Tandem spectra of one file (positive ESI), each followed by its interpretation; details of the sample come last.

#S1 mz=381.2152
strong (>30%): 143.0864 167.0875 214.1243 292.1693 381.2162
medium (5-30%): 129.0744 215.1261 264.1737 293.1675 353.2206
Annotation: Composition C23H29N2O3+; not identified further. Retention 3.6 min.
Annotated peaks: 381.2162: C23H29N2O3+ precursor; 293.1675: C19H21N2O+ (C4H8O2 lost); 292.1693: C20H22NO+ (C3H7NO2 lost); 264.1737: C16H24O3+•; 214.1243: C14H16NO+ (C9H13NO2 lost); 143.0864: C11H11+

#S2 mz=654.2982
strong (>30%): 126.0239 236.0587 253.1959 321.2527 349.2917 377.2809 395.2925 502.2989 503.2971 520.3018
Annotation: Composition C29H52NO11S2+; not identified further. Class: Steroids and steroid derivatives. Retention 3.7 min.
Annotated peaks: 502.2989: C26H46O7S+•; 253.1959: C19H25+

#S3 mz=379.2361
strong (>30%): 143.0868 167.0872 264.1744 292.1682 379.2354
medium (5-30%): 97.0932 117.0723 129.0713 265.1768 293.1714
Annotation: Neutral formula C24H30N2O2 ([M+H]+); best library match doxapram, SMILES CCN1CC(CCN2CCOCC2)C(c2ccccc2)(c2ccccc2)C1=O. (Benzene and substituted derivatives). Retention 4.0 min.
Annotated peaks: 379.2354: C24H31N2O2+ precursor; 264.1744: C19H22N+ (C5H9NO2 lost); 167.0872: C13H11+; 143.0868: C11H11+; 129.0713: C10H9+

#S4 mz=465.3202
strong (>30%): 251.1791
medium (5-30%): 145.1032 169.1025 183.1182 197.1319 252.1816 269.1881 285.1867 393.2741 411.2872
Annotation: Composition C27H45O6+; not identified further. Class: Steroids and steroid derivatives. Retention 4.8 min.
Annotated peaks: 251.1791: C19H23+; 183.1182: C14H15+; 169.1025: C13H13+

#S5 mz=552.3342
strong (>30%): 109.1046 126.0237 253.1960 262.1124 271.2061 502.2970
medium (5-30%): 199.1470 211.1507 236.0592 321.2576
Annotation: Composition C30H50NO6S+; not identified further. Retention 4.8 min.
Annotated peaks: 321.2576: C24H33+; 271.2061: C19H27O+; 262.1124: C11H20NO4S+; 253.1960: C19H25+; 236.0592: C8H14NO5S+

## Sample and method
Source given for the study: animalia
MS platform: maXis
Preparation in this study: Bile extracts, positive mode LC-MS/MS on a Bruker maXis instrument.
Method: positive mode LC-MS/MS, maXis
Material: bile
Dataset: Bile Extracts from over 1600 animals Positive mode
